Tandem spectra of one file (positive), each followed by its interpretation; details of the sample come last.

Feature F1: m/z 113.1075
113.1074 | 7 "precursor"
111.0919 | 43
96.0811 | 8 "C6H10N+ (loss of NH3)"
95.0608 | 10
85.0765 | 7 "C4H9N2+ (loss of C2H4)"
83.0609 | 100 "C4H7N2+ (loss of C2H6)"
71.0610 | 12 "C3H7N2+ (loss of C3H6)"
70.0657 | 35 "C4H8N+ (loss of C2H5N)"
68.0501 | 6 "C4H6N+ (loss of C2H7N)"
54.0346 | 15 "C3H4N+ (loss of C3H9N)"
Assignment: C6H13N2+; most likely C6H12N2 as [M+H]+. No structure assigned. Retention 4.8 min.

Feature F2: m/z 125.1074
125.1067 | 17 "precursor"
109.0763 | 21 "C6H9N2+ (loss of CH4)"
107.0608 | 22
97.0765 | 16 "C5H9N2+ (loss of C2H4)"
85.0765 | 29 "C4H9N2+ (loss of C3H4)"
83.0608 | 100 "C4H7N2+ (loss of C3H6)"
82.0656 | 18 "C5H8N+ (loss of C2H5N)"
81.0452 | 39 "C4H5N2+ (loss of C3H8)"
68.0501 | 33 "C4H6N+ (loss of C3H7N)"
59.0611 | 35 "C2H7N2+ (loss of C5H6)"
Assignment: The ion is C7H13N2+. Retention 4.7 min.

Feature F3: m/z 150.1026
150.1025 | 62 "precursor"
148.0868 | 18
124.0870 | 19 "C6H10N3+ (loss of C2H2)"
122.0714 | 37 "C6H8N3+ (loss of C2H4)"
111.0794 | 100
110.0836 | 19
110.0716 | 59 "C5H8N3+ (loss of C3H4)"
109.0764 | 26 "C6H9N2+ (loss of C2H3N)"
68.0501 | 24 "C4H6N+ (loss of C4H6N2)"
67.0297 | 43 "C3H3N2+ (loss of C5H9N)"
Assignment: The ion is C8H12N3+. Retention 4.7 min.

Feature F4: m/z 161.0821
161.0821 | 84 "precursor"
134.0712 | 24 "C7H8N3+ (loss of HCN)"
123.0792 | 27
122.0715 | 59 "C6H8N3+ (loss of C2HN)"
121.0638 | 67 "C6H7N3+•"
120.0557 | 100 "C6H6N3+ (loss of C2H3N)"
93.0451 | 24 "C5H5N2+ (loss of C3H4N2)"
82.0530 | 32
81.0452 | 45 "C4H5N2+ (loss of C4H4N2)"
54.0346 | 40 "C3H4N+ (loss of C5H5N3)"
Assignment: The ion is C8H9N4+. Retention 4.3 min.

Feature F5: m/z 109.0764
109.0763 | 85 "precursor"
93.0451 | 20 "C5H5N2+ (loss of CH4)"
88.0048 | 21
87.0045 | 51
83.0609 | 23 "C4H7N2+ (loss of C2H2)"
82.0657 | 9 "C5H8N+ (loss of HCN)"
77.9993 | 31
70.0658 | 27 "C4H8N+ (loss of C2HN)"
69.0454 | 100 "C3H5N2+ (loss of C3H4)"
68.0501 | 70 "C4H6N+ (loss of C2H3N)"
Assignment: The ion is C6H9N2+. Retention 4.3 min.

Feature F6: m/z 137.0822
137.0818 | 93 "precursor"
121.0761 | 38
110.0716 | 37 "C5H8N3+ (loss of HCN)"
109.0762 | 82
97.0764 | 58 "C5H9N2+ (loss of CN2)"
96.0687 | 51
96.0560 | 42 "C4H6N3+ (loss of C2H3N)"
95.0607 | 100 "C5H7N2+ (loss of CH2N2)"
68.0501 | 44 "C4H6N+ (loss of C2H3N3)"
56.0502 | 74 "C3H6N+ (loss of C3H3N3)"
Assignment: The ion is C6H9N4+. Retention 4.3 min.

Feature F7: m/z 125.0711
125.0711 | 22 "precursor"
109.0764 | 18
107.0606 | 24 "C6H7N2+ (loss of H2O)"
85.0766 | 19
83.0608 | 100 "C4H7N2+ (loss of C2H2O)"
82.0655 | 18 "C5H8N+ (loss of HNCO)"
81.0452 | 24 "C4H5N2+ (loss of C2H4O)"
68.0501 | 34 "C4H6N+ (loss of C2H3NO)"
59.0611 | 31 "C2H7N2+ (loss of C4H2O)"
56.0502 | 16 "C3H6N+ (loss of C3H3NO)"
Assignment: The ion is C6H9N2O+. Retention 4.7 min.

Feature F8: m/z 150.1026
150.1025 | 66 "precursor"
124.0871 | 21 "C6H10N3+ (loss of C2H2)"
122.0714 | 36 "C6H8N3+ (loss of C2H4)"
111.0794 | 100
110.0839 | 21
110.0716 | 57 "C5H8N3+ (loss of C3H4)"
109.0763 | 28 "C6H9N2+ (loss of C2H3N)"
83.0609 | 18 "C4H7N2+ (loss of C4H5N)"
68.0501 | 20 "C4H6N+ (loss of C4H6N2)"
67.0297 | 21 "C3H3N2+ (loss of C5H9N)"
Assignment: The ion is C8H12N3+. Retention 4.3 min.

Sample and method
Organism: Mus musculus
Instrument: Q Exactive
Method: C8 column, positive mode, Q Exactive
Run type: standard
Project: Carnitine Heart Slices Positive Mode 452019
